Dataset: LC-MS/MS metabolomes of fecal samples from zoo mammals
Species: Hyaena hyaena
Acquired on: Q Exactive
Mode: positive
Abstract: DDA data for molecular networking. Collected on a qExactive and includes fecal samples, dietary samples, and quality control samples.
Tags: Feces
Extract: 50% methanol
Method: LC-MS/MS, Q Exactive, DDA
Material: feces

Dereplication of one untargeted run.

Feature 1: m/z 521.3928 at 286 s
# ++++ (> 60 %)
485.373 [C30H49N2O3+ loss of 2 H2O], 503.384 [C30H51N2O4+ loss of H2O]
# +++ (25–60 %)
129.102 [C6H13N2O+], 147.113 [C6H15N2O2+], 521.395 [precursor]
# ++ (5–25 %)
84.081 [C5H10N+], 130.086 [C6H12NO2+], 321.257, 339.268, 467.362 [C30H47N2O2+ loss of 3 H2O]
ID: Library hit: Lys-DCA; C30H52N2O5; [M+H]+; CC(CCC(=O)NC(CCCCN)C(=O)O)C1CCC2C3CCC4CC(O)CCC4(C)C3CC(O)C12C. Alternative with the same formula: Lys-CDCA (CC(CCC(=O)NC(CCCCN)C(=O)O)C1CCC2C3C(O)CC4CC(O)CCC4(C)C3CCC12C).

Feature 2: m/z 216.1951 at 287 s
# ++++ (> 60 %)
170.190 [C11H24N+ loss of CH2O2], 216.196 [precursor]
# +++ (25–60 %)
76.039 [C2H6NO2+], 151.938
# ++ (5–25 %)
57.070 [C4H9+], 85.101 [C6H13+], 133.927, 152.070, 152.965, 193.076
ID: C12H26NO2+; most likely C12H25NO2 as [M+H]+. No structure assigned. Likely class: Carboxylic acids and derivatives. Estimated probability 1.00.
Structure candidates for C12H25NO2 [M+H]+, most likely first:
- 2-(decylamino)acetic acid, CCCCCCCCCCNCC(=O)O, p=0.30
- other, p=0.70

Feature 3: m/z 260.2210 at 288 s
# ++++ (> 60 %)
260.222 [precursor]
# +++ (25–60 %)
116.071 [C5H10NO2+]
# ++ (5–25 %)
102.055 [C4H8NO2+]
# + (≤ 5 %)
57.070, 71.086, 73.028, 85.101, 103.063, 120.066, 242.211 [C14H28NO2+ loss of H2O]
ID: C14H30NO3+; most likely C14H29NO3 as [M+H]+. No structure assigned. Estimated probability 0.90.

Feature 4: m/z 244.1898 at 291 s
# ++++ (> 60 %)
226.180 [C13H24NO2+ loss of H2O]
# +++ (25–60 %)
74.060 [C3H8NO+], 180.175 [C12H22N+ loss of CH2O2 + H2O]
# ++ (5–25 %)
81.070 [C6H9+], 83.086 [C6H11+], 95.086 [C7H11+], 163.148 [C12H19+ loss of CH7NO3], 173.133 [C13H17+ loss of H9NO3], 181.159 [C12H21O+ loss of CH5NO2], 198.185 [C12H24NO+ loss of CH2O2]
ID: C13H26NO3+; most likely C13H25NO3 as [M+H]+. No structure assigned. Likely class: Fatty Acyls. Estimated probability 0.96.
Structure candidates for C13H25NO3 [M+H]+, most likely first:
- 13-amino-13-oxotridecanoic acid, NC(=O)CCCCCCCCCCCC(=O)O (in silico), p=0.21
- other, p=0.79

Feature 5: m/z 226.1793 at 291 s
# ++++ (> 60 %)
180.175 [C12H22N+ loss of CH2O2], 226.180 [precursor]
# +++ (25–60 %)
81.070 [C6H9+], 83.085 [C6H11+], 163.148 [C12H19+ loss of CH5NO2]
# ++ (5–25 %)
95.085 [C7H11+], 97.101 [C7H13+], 107.085 [C8H11+], 121.101 [C9H13+], 181.159 [C12H21O+ loss of CH3NO]
ID: Ion formula C13H24NO2+; adduct and structure open. Estimated probability 1.00.

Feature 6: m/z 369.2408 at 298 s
# ++++ (> 60 %)
351.231 [C24H31O2+ loss of H2O], 369.242 [precursor]
# +++ (25–60 %)
305.226 [C23H29+ loss of CH2O2 + H2O], 323.237 [C23H31O+ loss of CH2O2], 333.221 [C24H29O+ loss of 2 H2O]
# ++ (5–25 %)
159.117 [C12H15+], 225.163 [C17H21+], 243.138 [C16H19O2+], 259.133 [C16H19O3+], 327.078
ID: Ion formula C24H33O3+; adduct and structure open. Likely class: Steroids and steroid derivatives. Possibly formed in the source. Estimated probability 1.00.

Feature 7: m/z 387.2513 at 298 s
# ++++ (> 60 %)
305.226 [C23H29+ loss of CH6O4], 351.231 [C24H31O2+ loss of 2 H2O], 369.241
# +++ (25–60 %)
243.138 [C16H19O2+], 323.237 [C23H31O+ loss of CH2O2 + H2O], 333.220 [C24H29O+ loss of 3 H2O], 387.253 [precursor]
# ++ (5–25 %)
159.117 [C12H15+], 223.148 [C17H19+], 225.164 [C17H21+]
ID: Ion formula C24H35O4+; adduct and structure open. Likely class: Steroids and steroid derivatives. Estimated probability 1.00.
Structure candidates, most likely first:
- 3a-7,12-diketo-cholanic-acid, CC(CCC(=O)O)C1CCC2C3C(=O)CC4CC(O)CCC4(C)C3CC(=O)C12C as [M+H-H2O]+, p=0.08
- 3,12-Dioxo-5beta-chol-7-en-24-oic Acid, CC(CCC(=O)O)C1CCC2C3=CCC4CC(=O)CCC4(C)C3CC(=O)C21C as [M+H]+, p=0.08
- other, p=0.84

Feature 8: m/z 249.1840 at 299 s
# ++++ (> 60 %)
121.101 [C9H13+], 249.185 [precursor]
# +++ (25–60 %)
93.070 [C7H9+], 107.086 [C8H11+], 135.117 [C10H15+]
# ++ (5–25 %)
67.054 [C5H7+], 79.054 [C6H7+], 81.070 [C6H9+], 95.086 [C7H11+], 231.174 [C16H23O+ loss of H2O]
ID: Ion formula C16H25O2+; adduct and structure open. Estimated probability 1.00.

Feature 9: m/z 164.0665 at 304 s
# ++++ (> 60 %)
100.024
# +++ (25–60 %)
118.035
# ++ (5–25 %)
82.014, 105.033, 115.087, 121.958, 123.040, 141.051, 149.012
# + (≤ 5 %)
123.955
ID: Unassigned.

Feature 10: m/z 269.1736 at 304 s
# ++++ (> 60 %)
107.085 [C8H11+]
# +++ (25–60 %)
125.096 [C8H13O+], 187.017, 187.148 [C14H19+ loss of CH6O4], 205.158 [C14H21O+ loss of CH2O2 + H2O], 223.169 [C14H23O2+ loss of CH2O2]
# ++ (5–25 %)
81.070 [C6H9+], 95.086 [C7H11+], 97.065 [C6H9O+], 109.101 [C8H13+]
ID: Ion formula C15H25O4+; adduct and structure open. Estimated probability 0.99.

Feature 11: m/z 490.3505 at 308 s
# ++++ (> 60 %)
430.331 [C27H44NO3+ loss of C2H4O2]
# +++ (25–60 %)
273.221 [C19H29O+], 383.293 [C26H39O2+]
# ++ (5–25 %)
255.210 [C19H27+], 412.321 [C27H42NO2+ loss of C2H6O3], 472.340, 490.354 [precursor]
# + (≤ 5 %)
70.065, 161.096, 178.122
ID: Ion formula C29H48NO5+; adduct and structure open. Likely class: Steroids and steroid derivatives. Estimated probability 0.99.

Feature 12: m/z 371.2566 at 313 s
# ++++ (> 60 %)
335.236 [C24H31O+ loss of 2 H2O], 353.247 [C24H33O2+ loss of H2O]
# +++ (25–60 %)
317.226 [C24H29+ loss of 3 H2O], 371.258 [precursor]
# ++ (5–25 %)
157.101 [C12H13+], 159.117 [C12H15+], 197.133 [C15H17+], 209.132 [C16H17+], 211.148 [C16H19+], 307.242 [C23H31+ loss of CH2O2 + H2O]
ID: Ion formula C24H35O3+; adduct and structure open. Likely class: Steroids and steroid derivatives. Possibly formed in the source. Estimated probability 1.00.

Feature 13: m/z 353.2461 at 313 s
# ++++ (> 60 %)
235.148 [C18H19+], 253.158 [C18H21O+], 271.169 [C18H23O2+ loss of C6H10], 317.226 [C24H29+ loss of 2 H2O], 335.236 [C24H31O+ loss of H2O], 353.247 [precursor]
# +++ (25–60 %)
225.163 [C17H21+], 245.153 [C16H21O2+], 285.184 [C19H25O2+ loss of C5H8], 297.184 [C20H25O2+ loss of C4H8]
ID: Ion formula C24H33O2+; adduct and structure open. Likely class: Steroids and steroid derivatives. Possibly formed in the source. Estimated probability 0.99.

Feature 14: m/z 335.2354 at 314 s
# ++++ (> 60 %)
209.132 [C16H17+], 227.143 [C16H19O+], 317.226 [C24H29+ loss of H2O], 335.237 [precursor]
# +++ (25–60 %)
253.158 [C18H21O+ loss of C6H10]
# ++ (5–25 %)
95.086 [C7H11+], 223.148 [C17H19+], 235.148 [C18H19+], 279.174 [C20H23O+ loss of C4H8], 291.210 [C22H27+ loss of C2H4O]
ID: Ion formula probably C24H31O+. Possibly formed in the source. Estimated probability 0.85.

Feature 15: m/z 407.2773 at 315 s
# ++++ (> 60 %)
243.138, 307.242 [C23H31+], 353.247 [C24H33O2+ loss of 3 H2O]
# +++ (25–60 %)
335.236 [C24H31O+ loss of H8O4], 371.258 [C24H35O3+ loss of 2 H2O]
# ++ (5–25 %)
213.164 [C16H21+], 231.174 [C16H23O+], 245.153 [C16H21O2+], 271.169, 325.252 [C23H33O+ loss of CH6O4]
ID: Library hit: 3-alpha-7-beta-12-keto; C24H38O5; [M+H]+; CC(CCC(=O)O)C1CCC2C3C(O)CC4CC(O)CCC4(C)C3CC(=O)C12C. Regioisomers cannot be ruled out by MS2.

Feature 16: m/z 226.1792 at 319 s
# ++++ (> 60 %)
208.169 [C13H22NO+ loss of H2O]
# ++ (5–25 %)
110.060 [C6H8NO+], 161.970, 180.175 [C12H22N+ loss of CH2O2]
# + (≤ 5 %)
95.085, 114.956, 143.919, 161.930, 163.148, 226.180 [precursor]
ID: C13H24NO2+; most likely C13H23NO2 as [M+H]+. No structure assigned. Estimated probability 0.79.

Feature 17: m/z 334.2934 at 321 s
# ++++ (> 60 %)
334.295 [precursor]
# +++ (25–60 %)
242.248 [C15H32NO+ loss of C3H8O3]
# ++ (5–25 %)
166.107 [C6H16NO4+], 286.274 [C17H36NO2+ loss of CH4O2]
# + (≤ 5 %)
58.065 [C3H8N+], 74.060 [C3H8NO+], 86.060 [C4H8NO+], 88.076 [C4H10NO+], 104.070 [C4H10NO2+], 316.284 [C18H38NO3+ loss of H2O]
ID: Ion formula C18H40NO4+; adduct and structure open. Likely class: Organonitrogen compounds. Estimated probability 0.99.

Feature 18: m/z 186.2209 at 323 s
# ++++ (> 60 %)
57.070 [C4H9+], 186.222 [precursor]
# +++ (25–60 %)
71.086 [C5H11+]
# ++ (5–25 %)
85.101 [C6H13+]
# + (≤ 5 %)
121.966, 145.008, 163.018
ID: Ion formula C12H28N+; adduct and structure open. Likely class: Organonitrogen compounds. Estimated probability 1.00.

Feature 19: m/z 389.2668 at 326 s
# ++++ (> 60 %)
353.247 [C24H33O2+ loss of 2 H2O], 371.258 [C24H35O3+ loss of H2O]
# +++ (25–60 %)
175.112 [C12H15O+], 177.128 [C12H17O+], 195.138 [C12H19O2+], 325.253 [C23H33O+ loss of CH2O2 + H2O], 335.236 [C24H31O+ loss of 3 H2O], 389.269 [precursor]
# ++ (5–25 %)
135.117 [C10H15+], 147.117 [C11H15+]
ID: Ion formula C24H37O4+; adduct and structure open. Likely class: Steroids and steroid derivatives. Estimated probability 1.00.

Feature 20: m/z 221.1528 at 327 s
# ++++ (> 60 %)
175.148 [C13H19+ loss of CH2O2], 221.153 [precursor]
# +++ (25–60 %)
95.086 [C7H11+], 139.924, 185.133 [C14H17+ loss of 2 H2O], 203.143 [C14H19O+ loss of H2O]
# ++ (5–25 %)
81.070 [C6H9+], 123.081 [C8H11O+ loss of C6H10O], 125.096 [C8H13O+ loss of C6H8O], 133.101 [C10H13+ loss of C4H8O2]
ID: Ion formula C14H21O2+; adduct and structure open. Estimated probability 1.00.

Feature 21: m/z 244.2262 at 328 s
# ++++ (> 60 %)
244.227 [precursor]
# +++ (25–60 %)
76.039 [C2H6NO2+], 198.221 [C13H28N+ loss of CH2O2]
# ++ (5–25 %)
57.070 [C4H9+], 71.086 [C5H11+], 85.101 [C6H13+]
ID: Level 2: C14H29NO2 | [M+H]+ | CCCCCCCCCCCCNCC(=O)O Chain isomers are possible.

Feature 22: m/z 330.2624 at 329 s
# ++++ (> 60 %)
212.237 [C14H30N+]
# +++ (25–60 %)
145.050 [C6H9O4+], 253.196, 271.206, 289.217, 330.264 [precursor]
# ++ (5–25 %)
149.133 [C11H17+], 157.101 [C12H13+], 207.138, 288.253 [C16H34NO3+ loss of C2H2O]
ID: Ion formula C18H36NO4+; adduct and structure open. Estimated probability 0.97.

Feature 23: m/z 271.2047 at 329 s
# ++++ (> 60 %)
271.205 [precursor]
# ++ (5–25 %)
81.070 [C6H9+], 105.070 [C8H9+], 161.096 [C11H13O+], 171.117 [C13H15+], 175.111 [C12H15O+ loss of C7H12], 189.127 [C13H17O+ loss of C6H10], 197.133 [C15H17+ loss of C4H10O], 230.248, 253.195 [C19H25+ loss of H2O]
ID: Ion formula C19H27O+; adduct and structure open. Estimated probability 1.00.
Structure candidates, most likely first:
- CC12CCC3C(CCC4CC(O)CCC43C)C1C=CC2=O as [M+H-H2O]+, p=0.19
- CC12CCC3C(CCC4=CCCCC43C)C1CC(O)C2=O as [M+H-H2O]+, p=0.08
- CC12CCC3C(CCC4CC=CCC43C)C1C=CC2=O as [M+H]+, p=0.07
- other, p=0.66

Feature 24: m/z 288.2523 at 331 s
# ++++ (> 60 %)
288.254 [precursor]
# +++ (25–60 %)
73.028 [C3H5O2+], 116.071 [C5H10NO2+]
# ++ (5–25 %)
88.076 [C4H10NO+], 102.055 [C4H8NO2+], 106.086 [C4H12NO2+], 227.200 [C14H27O2+ loss of C2H7NO]
# + (≤ 5 %)
70.065 [C4H8N+], 244.146, 270.243 [C16H32NO2+ loss of H2O]
ID: C16H34NO3+; most likely C16H33NO3 as [M+H]+. No structure assigned. Likely class: Carboxylic acids and derivatives. Estimated probability 0.86.

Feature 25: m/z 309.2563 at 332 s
# ++++ (> 60 %)
309.257 [precursor]
# +++ (25–60 %)
145.101 [C11H13+]
# ++ (5–25 %)
147.117 [C11H15+], 149.133 [C11H17+], 161.132 [C12H17+], 199.148 [C15H19+], 201.164 [C15H21+], 213.164 [C16H21+ loss of C7H12], 215.179 [C16H23+ loss of C7H10], 227.179 [C17H23+ loss of C6H10]
ID: Ion formula C23H33+; adduct and structure open. Possibly formed in the source. Estimated probability 0.96.

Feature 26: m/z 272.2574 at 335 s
# ++++ (> 60 %)
272.258 [precursor]
# +++ (25–60 %)
100.076 [C5H10NO+]
# ++ (5–25 %)
104.071 [C4H10NO2+], 113.071, 254.248 [C16H32NO+ loss of H2O]
# + (≤ 5 %)
57.070 [C4H9+], 58.066 [C3H8N+], 71.086 [C5H11+], 230.248 [C14H32NO+ loss of C2H2O], 231.056
ID: C16H34NO2+; most likely C16H33NO2 as [M+H]+. No structure assigned. Estimated probability 0.92.
Structure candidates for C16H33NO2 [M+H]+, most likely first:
- 4-dodecyl-4-oxidomorpholin-4-ium, CCCCCCCCCCCC[N+]1([O-])CCOCC1, p=0.23
- other, p=0.77

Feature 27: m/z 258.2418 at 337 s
# ++++ (> 60 %)
258.243 [precursor]
# +++ (25–60 %)
72.081 [C4H10N+], 118.086 [C5H12NO2+]
# ++ (5–25 %)
58.065 [C3H8N+], 74.060 [C3H8NO+], 86.060 [C4H8NO+], 88.076 [C4H10NO+], 212.237 [C14H30N+ loss of CH2O2], 228.232 [C14H30NO+ loss of CH2O], 240.232 [C15H30NO+ loss of H2O]
ID: Ion formula C15H32NO2+; adduct and structure open. Estimated probability 0.98.

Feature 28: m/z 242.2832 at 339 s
# ++++ (> 60 %)
242.284 [precursor]
# ++ (5–25 %)
57.070 [C4H9+], 71.086 [C5H11+], 130.159 [C8H20N+]
ID: Ion formula C16H36N+; adduct and structure open. Likely class: Organonitrogen compounds. Estimated probability 1.00.

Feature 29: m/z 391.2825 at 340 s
# ++++ (> 60 %)
215.179 [C16H23+], 327.268 [C23H35O+ loss of CH2O2 + H2O], 355.262 [C24H35O2+ loss of 2 H2O]
# +++ (25–60 %)
309.257 [C23H33+ loss of CH6O4]
# ++ (5–25 %)
107.085 [C8H11+], 121.101 [C9H13+], 147.117 [C11H15+], 213.164 [C16H21+], 337.252 [C24H33O+ loss of 3 H2O], 373.273 [C24H37O3+ loss of H2O]
ID: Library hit: 12-Ketolithocholic acid; C24H38O4; [M+H]+; CC(CCC(=O)O)C1CCC2C3CCC4CC(O)CCC4(C)C3CC(=O)C12C. Class: Lipids and lipid-like molecules > Steroids and steroid derivatives.

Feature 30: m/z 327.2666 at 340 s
# ++++ (> 60 %)
215.179 [C16H23+]
# +++ (25–60 %)
309.257 [C23H33+ loss of H2O], 327.268 [precursor]
# ++ (5–25 %)
107.085 [C8H11+], 147.117 [C11H15+], 149.132 [C11H17+], 161.132 [C12H17+], 163.148 [C12H19+], 201.163 [C15H21+], 213.163 [C16H21+]
ID: Ion formula C23H35O+; adduct and structure open. Likely class: Steroids and steroid derivatives. Estimated probability 0.98.

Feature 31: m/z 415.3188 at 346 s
# ++++ (> 60 %)
397.310 [C27H41O2+ loss of H2O]
# +++ (25–60 %)
81.070 [C6H9+], 95.086 [C7H11+], 147.117 [C11H15+], 159.117 [C12H15+], 161.133 [C12H17+], 235.169 [C15H23O2+], 415.321 [precursor]
# ++ (5–25 %)
109.101 [C8H13+], 255.211 [C19H27+]
ID: Ion formula C27H43O3+; adduct and structure open. Likely class: Steroids and steroid derivatives. Estimated probability 1.00.

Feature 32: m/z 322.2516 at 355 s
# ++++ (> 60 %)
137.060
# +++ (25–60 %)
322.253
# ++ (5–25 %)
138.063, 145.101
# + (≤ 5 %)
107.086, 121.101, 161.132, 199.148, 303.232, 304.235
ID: No annotation.

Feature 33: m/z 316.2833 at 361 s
# ++++ (> 60 %)
116.071 [C5H10NO2+], 316.285 [precursor]
# +++ (25–60 %)
102.055 [C4H8NO2+], 257.226
# + (≤ 5 %)
121.101 [C9H13+], 149.132 [C11H17+], 175.149, 270.279 [C17H36NO+ loss of CH2O2], 275.237, 298.273 [C18H36NO2+ loss of H2O]
ID: Ion formula C18H38NO3+; adduct and structure open. Estimated probability 1.00.

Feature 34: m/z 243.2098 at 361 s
# ++++ (> 60 %)
243.211 [precursor]
# ++ (5–25 %)
81.070 [C6H9+], 95.085 [C7H11+], 121.101 [C9H13+], 133.101 [C10H13+], 135.117 [C10H15+], 147.117 [C11H15+ loss of C7H12], 149.132 [C11H17+ loss of C7H10], 161.132 [C12H17+ loss of C6H10], 187.148 [C14H19+ loss of C4H8]
ID: Ion formula C18H27+; adduct and structure open. Estimated probability 1.00.

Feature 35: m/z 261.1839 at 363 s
# ++++ (> 60 %)
261.185 [precursor]
# +++ (25–60 %)
119.086 [C9H11+], 133.101 [C10H13+], 147.117 [C11H15+], 161.132 [C12H17+]
# ++ (5–25 %)
95.085 [C7H11+], 101.060 [C5H9O2+], 105.070 [C8H9+], 160.125 [C12H16+•], 201.164 [C15H21+ loss of C2H4O2]
ID: Ion formula C17H25O2+; adduct and structure open. Estimated probability 1.00.

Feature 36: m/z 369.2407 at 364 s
# ++++ (> 60 %)
145.101 [C11H13+], 323.236 [C23H31O+ loss of CH2O2]
# +++ (25–60 %)
305.226 [C23H29+ loss of CH2O2 + H2O], 351.231 [C24H31O2+ loss of H2O]
# ++ (5–25 %)
95.085 [C7H11+], 197.132 [C15H17+], 199.148 [C15H19+], 239.179 [C18H23+], 333.220 [C24H29O+ loss of 2 H2O], 369.244 [precursor]
ID: Ion formula C24H33O3+; adduct and structure open. Estimated probability 1.00.

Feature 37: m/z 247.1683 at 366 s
# ++++ (> 60 %)
187.148 [C14H19+ loss of C2H4O2], 247.169 [precursor]
# +++ (25–60 %)
119.086 [C9H11+], 133.101 [C10H13+], 211.148 [C16H19+ loss of 2 H2O], 229.159 [C16H21O+ loss of H2O]
# ++ (5–25 %)
81.070 [C6H9+], 105.070 [C8H9+], 147.117 [C11H15+], 185.133 [C14H17+ loss of C2H6O2]
ID: Ion formula C16H23O2+; adduct and structure open. Estimated probability 1.00.

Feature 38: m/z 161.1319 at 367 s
# ++++ (> 60 %)
161.133 [precursor]
# +++ (25–60 %)
119.086 [C9H11+ loss of C3H6]
# ++ (5–25 %)
81.070 [C6H9+ loss of C6H8], 91.054 [C7H7+ loss of C5H10], 105.070 [C8H9+ loss of C4H8], 119.957, 133.101 [C10H13+ loss of C2H4]
# + (≤ 5 %)
93.070 [C7H9+ loss of C5H8], 106.033, 121.095
ID: Ion formula C12H17+; adduct and structure open. Estimated probability 1.00.
